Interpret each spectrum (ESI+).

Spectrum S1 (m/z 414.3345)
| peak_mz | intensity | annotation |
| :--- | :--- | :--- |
| 114.0925 | 2 |  |
| 121.1001 | 2 | C9H13+ |
| 126.1269 | 2 | C8H16N+ |
| 133.1001 | 2 | C10H13+ |
| 145.0999 | 2 |  |
| 147.1161 | 4 | C11H15+ |
| 157.0998 | 8 |  |
| 159.1149 | 2 |  |
| 171.1152 | 2 |  |
| 175.1085 | 2 |  |
| 197.1310 | 2 | C15H17+ |
| 253.1935 | 16 | C19H25+ |
| 254.1959 | 4 |  |
| 271.2038 | 17 | C19H27O+ |
| 272.2078 | 3 |  |
| 396.3242 | 21 | C27H42NO+ (loss of H2O) |
| 397.3247 | 7 |  |
| 414.3343 | 100 | precursor |
Interpretation: [M+H]+ of Solasodine (C27H43NO2); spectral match. CC1CCC2(NC1)OC1CC3C4CC=C5CC(O)CCC5(C)C4CCC3(C)C1C2C. Observed at 3.9 min.

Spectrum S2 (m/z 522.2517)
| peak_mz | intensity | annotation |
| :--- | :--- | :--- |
| 118.0845 | 6 |  |
| 120.0798 | 100 |  |
| 121.0831 | 10 |  |
| 165.1004 | 56 |  |
| 166.1041 | 7 |  |
| 183.1114 | 8 |  |
| 186.0885 | 6 |  |
| 212.0997 | 4 |  |
| 229.1156 | 16 | C8H15N5O3+• |
| 241.0797 | 6 |  |
| 242.0791 | 9 |  |
| 248.1359 | 5 | C8H18N5O4+ |
| 258.1062 | 6 |  |
| 259.1052 | 12 |  |
| 276.1320 | 31 |  |
| 277.1344 | 6 |  |
| 357.1736 | 10 |  |
| 405.1740 | 7 | C19H25N4O6+ |
Interpretation: Likely formula C24H35N5O8 ([M+H]+, ion C24H36N5O8+). Confidence 1.00. Observed at 2.6 min.
Chance of each structure for C24H35N5O8 [M+H]+: 0.21 CC(C)C(NC(=O)C(CCC(=O)O)NC(=O)C(CCC(N)=O)NC(=O)C(N)Cc1ccccc1)C(=O)O (in silico); 0.79 not listed

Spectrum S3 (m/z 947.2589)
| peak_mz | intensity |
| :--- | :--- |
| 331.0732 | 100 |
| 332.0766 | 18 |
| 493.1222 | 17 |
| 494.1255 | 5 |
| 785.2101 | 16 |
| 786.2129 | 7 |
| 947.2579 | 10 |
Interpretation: No annotation. Observed at 3.3 min.

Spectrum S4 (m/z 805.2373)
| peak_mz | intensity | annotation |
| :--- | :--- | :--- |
| 167.0331 | 58 | C8H7O4+ |
| 168.0365 | 5 |  |
| 209.0435 | 56 | C10H9O5+ |
| 210.0464 | 6 |  |
| 317.0641 | 17 | C16H13O7+ |
| 335.0750 | 100 | C16H15O8+ |
| 336.0782 | 20 |  |
| 359.0754 | 5 | C18H15O8+ |
Interpretation: Likely formula C34H44O22 ([M+H]+, ion C34H45O22+). Confidence 0.99. Observed at 2.3 min.

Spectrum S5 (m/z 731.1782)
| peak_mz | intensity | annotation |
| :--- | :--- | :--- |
| 163.0385 | 42 | C9H7O3+ |
| 164.0414 | 10 |  |
| 377.0836 | 100 | C16H18NaO9+ |
| 378.0866 | 20 |  |
Interpretation: Ion formula C32H36NaO18+; adduct and structure open. Confidence 1.00. Observed at 2.2 min.

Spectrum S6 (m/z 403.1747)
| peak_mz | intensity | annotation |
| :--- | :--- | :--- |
| 105.0691 | 39 | C8H9+ |
| 106.0773 | 5 |  |
| 119.0491 | 100 | C8H7O+ |
| 120.0498 | 8 |  |
| 121.0648 | 28 | C8H9O+ |
| 122.0689 | 8 |  |
| 129.0575 | 6 |  |
| 137.0611 | 5 |  |
| 283.1195 | 4 |  |
Interpretation: Likely formula C22H26O7 ([M+H]+, ion C22H27O7+). Confidence 0.94. Observed at 5.1 min.
Chance of each structure for C22H26O7 [M+H]+: 0.06 Cc1ccc(C2OC3COC(c4ccc(CO)cc4)OC3C(C(O)CO)O2)cc1 (in silico); 0.04 Cc1ccc(C2OCC3OC(c4ccc(CO)cc4)OC(C(O)CO)C3O2)cc1 (in silico); 0.04 Cc1ccc(C(=O)OCC(O)C(O)C(O)C2COC(c3ccc(C)cc3)O2)cc1 (in silico); 0.86 not listed

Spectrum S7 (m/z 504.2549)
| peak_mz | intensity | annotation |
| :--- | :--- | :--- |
| 112.0865 | 3 | C5H10N3+ |
| 115.0858 | 4 | C5H11N2O+ |
| 116.0702 | 6 | C5H10NO2+ |
| 120.0805 | 63 |  |
| 121.0836 | 7 |  |
| 155.0810 | 7 | C7H11N2O2+ |
| 158.0912 | 16 |  |
| 175.1183 | 22 | C6H15N4O2+ |
| 190.0962 | 8 |  |
| 305.1594 | 19 | C15H21N4O3+ |
| 306.1630 | 3 |  |
| 504.2546 | 100 | precursor |
Interpretation: Likely formula C23H33N7O6 ([M+H]+, ion C23H34N7O6+). Confidence 0.94. Observed at 2.3 min.
Chance of each structure for C23H33N7O6 [M+H]+: 0.22 CC(NC(=O)C1CCC(=O)N1)C(=O)NC(Cc1ccccc1)C(=O)NC(CCCNC(=N)N)C(=O)O (in silico); 0.78 not listed

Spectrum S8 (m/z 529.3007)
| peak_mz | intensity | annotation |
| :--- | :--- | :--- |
| 123.0435 | 4 | C7H7O2+ |
| 129.1369 | 8 |  |
| 163.0384 | 27 | C9H7O3+ |
| 165.0168 | 8 |  |
| 165.0537 | 5 | C9H9O3+ |
| 167.0330 | 38 | C8H7O4+ |
| 220.0960 | 77 | C12H14NO3+ |
| 221.0981 | 11 |  |
| 222.1113 | 100 | C12H16NO3+ |
| 223.1145 | 14 |  |
| 288.0620 | 7 | C13H10N3O5+ |
| 291.1692 | 72 | C16H23N2O3+ |
| 292.1725 | 15 |  |
| 293.1849 | 100 | C16H25N2O3+ |
| 294.1874 | 18 |  |
| 347.0742 | 12 |  |
| 529.3006 | 39 | precursor |
Interpretation: Likely formula C28H40N4O6 ([M+H]+, ion C28H41N4O6+). Confidence 0.98. Observed at 2.3 min.

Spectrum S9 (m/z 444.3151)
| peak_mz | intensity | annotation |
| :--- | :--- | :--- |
| 84.0812 | 9 | C5H10N+ |
| 86.0965 | 8 | C5H12N+ |
| 129.1013 | 100 |  |
| 130.1024 | 8 |  |
| 183.1116 | 5 |  |
| 200.1381 | 20 | C9H18N3O2+ |
| 245.1837 | 8 |  |
| 269.1262 | 6 |  |
| 270.1798 | 14 | C13H24N3O3+ |
| 282.0953 | 6 |  |
| 295.2101 | 10 |  |
| 313.2201 | 11 |  |
| 315.1295 | 7 |  |
| 373.2819 | 4 | C18H37N4O4+ (loss of C3H5NO) |
| 444.3144 | 8 | precursor |
Interpretation: Likely formula C21H41N5O5 ([M+H]+, ion C21H42N5O5+). Confidence 0.96. Observed at 2.5 min.

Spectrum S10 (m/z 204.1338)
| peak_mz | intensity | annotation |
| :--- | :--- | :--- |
| 84.0808 | 100 | C5H10N+ |
| 85.0837 | 6 |  |
| 86.0963 | 16 | C5H12N+ |
| 103.0527 | 9 |  |
| 120.0798 | 37 |  |
| 129.1003 | 6 |  |
Interpretation: Likely formula C8H17N3O3 ([M+H]+, ion C8H18N3O3+). Likely class: Carboxylic acids and derivatives. Confidence 0.94. Observed at 2.7 min.
Chance of each structure for C8H17N3O3 [M+H]+: 0.30 GK dipeptide, NCCCCC(NC(=O)CN)C(=O)O; 0.04 lysylglycine, NCCCCC(N)C(=O)NCC(=O)O; 0.66 not listed

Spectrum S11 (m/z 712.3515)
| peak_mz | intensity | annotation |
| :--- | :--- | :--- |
| 86.0963 | 9 | C5H12N+ |
| 110.0713 | 13 | C5H8N3+ |
| 129.1012 | 10 |  |
| 173.1266 | 12 |  |
| 183.1108 | 7 |  |
| 201.1211 | 13 |  |
| 263.1363 | 100 |  |
| 264.1400 | 20 |  |
| 300.1164 | 7 |  |
| 363.7018 | 7 |  |
| 371.1525 | 6 |  |
| 377.7008 | 14 |  |
| 378.2007 | 7 |  |
| 425.2359 | 5 |  |
| 434.2414 | 7 |  |
| 472.1983 | 5 |  |
| 543.3036 | 13 |  |
| 543.8062 | 10 |  |
Interpretation: Formula C38H43F2N9O3 ([M+H]+), rings plus double bonds: 21. No structure assigned. Observed at 3.8 min.

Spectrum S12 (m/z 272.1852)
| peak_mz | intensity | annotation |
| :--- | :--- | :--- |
| 95.0866 | 9 |  |
| 107.0846 | 5 | C8H11+ |
| 109.1016 | 31 | C8H13+ |
| 111.0805 | 12 | C7H11O+ |
| 125.0959 | 7 | C8H13O+ |
| 135.0797 | 15 | C9H11O+ |
| 135.1165 | 6 | C10H15+ |
| 137.0965 | 14 | C9H13O+ |
| 139.0753 | 26 | C8H11O2+ |
| 149.1301 | 23 |  |
| 151.1471 | 30 | C11H19+ |
| 152.1505 | 6 |  |
| 153.0871 | 7 |  |
| 167.1422 | 26 | C11H19O+ |
| 191.1421 | 11 | C13H19O+ (loss of CH7NO3) |
| 193.1588 | 8 | C13H21O+ (loss of CH5NO3) |
| 195.1379 | 100 | C12H19O2+ (loss of C2H7NO2) |
| 196.1407 | 8 |  |
Interpretation: Likely formula C14H22O4 ([M+NH4]+, ion C14H26NO4+). Confidence 0.98. Observed at 5.0 min.

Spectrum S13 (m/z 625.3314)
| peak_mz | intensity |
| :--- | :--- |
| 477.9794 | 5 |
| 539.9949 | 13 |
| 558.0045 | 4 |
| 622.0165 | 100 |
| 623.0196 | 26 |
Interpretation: Unknown. Observed at 3.5 min.

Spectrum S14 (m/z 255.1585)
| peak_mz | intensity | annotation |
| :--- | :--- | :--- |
| 95.0859 | 34 | C7H11+ |
| 107.0862 | 47 | C8H11+ |
| 109.1008 | 100 | C8H13+ |
| 111.0809 | 51 | C7H11O+ |
| 121.1013 | 15 | C9H13+ |
| 123.1180 | 23 |  |
| 125.0966 | 48 | C8H13O+ |
| 133.1021 | 15 | C10H13+ |
| 135.0803 | 46 | C9H11O+ |
| 135.1173 | 25 | C10H15+ |
| 137.0943 | 44 |  |
| 139.0736 | 55 |  |
| 149.1321 | 92 | C11H17+ |
| 151.1466 | 64 |  |
| 167.1434 | 70 | C11H19O+ (loss of C3H4O3) |
| 168.1455 | 14 |  |
| 191.1437 | 14 | C13H19O+ (loss of CH2O2 + H2O) |
| 195.1367 | 74 | C12H19O2+ (loss of C2H4O2) |
Interpretation: Ion formula C14H23O4+; adduct and structure open. Confidence 1.00. Observed at 5.0 min.

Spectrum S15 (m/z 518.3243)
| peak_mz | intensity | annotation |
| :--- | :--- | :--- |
| 104.1074 | 22 | C5H14NO+ |
| 125.0006 | 8 | C2H6O4P+ |
| 184.0729 | 100 | C5H15NO4P+ |
| 185.0760 | 6 |  |
| 500.3130 | 5 | C26H47NO6P+ (loss of H2O) |
| 518.3246 | 19 | precursor |
Interpretation: LPC 18:3, C26H48NO7P, [M+H]+; lysophosphatidylcholine by its class-specific fragments. Observed at 6.0 min.

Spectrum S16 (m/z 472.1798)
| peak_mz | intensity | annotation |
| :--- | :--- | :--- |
| 72.0828 | 5 |  |
| 116.0695 | 10 | C5H10NO2+ |
| 118.0868 | 28 | C5H12NO2+ |
| 129.1027 | 6 |  |
| 135.0419 | 6 |  |
| 145.0272 | 6 |  |
| 163.0387 | 100 | C9H7O3+ |
| 164.0445 | 11 |  |
Interpretation: Ion formula C21H30NO11+; adduct and structure open. Confidence 0.94. Observed at 2.1 min.

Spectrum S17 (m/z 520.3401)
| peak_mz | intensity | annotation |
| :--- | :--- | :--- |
| 104.1076 | 26 | C5H14NO+ |
| 124.9999 | 8 | C2H6O4P+ |
| 184.0731 | 100 | C5H15NO4P+ |
| 185.0778 | 6 |  |
| 502.3284 | 5 | C26H49NO6P+ (loss of H2O) |
| 520.3404 | 24 | precursor |
Interpretation: lysophosphatidylcholine; LPC 18:2; C26H50NO7P; [M+H]+. Observed at 6.3 min.

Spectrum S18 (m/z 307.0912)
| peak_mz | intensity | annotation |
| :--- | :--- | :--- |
| 86.0975 | 4 |  |
| 129.0142 | 4 |  |
| 130.0647 | 73 | C9H8N+ |
| 131.0675 | 10 |  |
| 132.0439 | 37 | C8H6NO+ |
| 146.0587 | 7 |  |
| 156.0281 | 5 | C6H6NO4+ |
| 157.0748 | 61 | C10H9N2+ |
| 158.0594 | 100 | C10H8NO+ |
| 159.0634 | 11 |  |
| 173.0699 | 6 | C10H9N2O+ |
| 175.0862 | 58 | C10H11N2O+ |
| 176.0885 | 6 |  |
| 197.0700 | 4 | C12H9N2O+ |
| 201.0639 | 10 |  |
| 206.0827 | 5 |  |
| 221.0924 | 5 | C11H13N2O3+ (loss of C3H2O3) |
| 243.0728 | 5 |  |
Interpretation: Likely formula C14H14N2O6 ([M+H]+, ion C14H15N2O6+). Confidence 0.95. Observed at 2.2 min.

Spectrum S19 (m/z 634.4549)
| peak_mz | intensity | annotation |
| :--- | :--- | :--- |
| 85.1011 | 7 | C6H13+ |
| 89.0607 | 30 | C4H9O2+ |
| 121.0652 | 23 | C8H9O+ |
| 133.0856 | 52 | C6H13O3+ |
| 147.0799 | 13 | C10H11O+ |
| 149.0985 | 11 |  |
| 165.0895 | 13 |  |
| 177.1120 | 25 | C8H17O4+ |
| 209.1151 | 9 |  |
| 247.2046 | 75 | C17H27O+ |
| 248.2096 | 14 |  |
| 291.2306 | 100 | C19H31O2+ |
| 292.2399 | 16 |  |
| 335.2576 | 9 | C21H35O3+ |
| 491.2888 | 12 |  |
| 617.4255 | 19 | C33H61O10+ (loss of NH3) |
| 618.4344 | 7 |  |
| 634.4515 | 14 | precursor |
Interpretation: Level 3: C33H60O10 | [M+NH4]+ | Nonoxynol-9 or isomer | CCCCCCCCCc1ccc(OCCOCCOCCOCCOCCOCCOCCOCCOCCO)cc1. Compound class: Benzenoids / Phenol ethers. Observed at 7.1 min.

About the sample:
Source: Solanum tuberosum
Instrument: maXis
Preparation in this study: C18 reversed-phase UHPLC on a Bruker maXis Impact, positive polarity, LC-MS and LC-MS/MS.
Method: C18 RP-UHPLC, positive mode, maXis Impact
Project: Food potato 2018
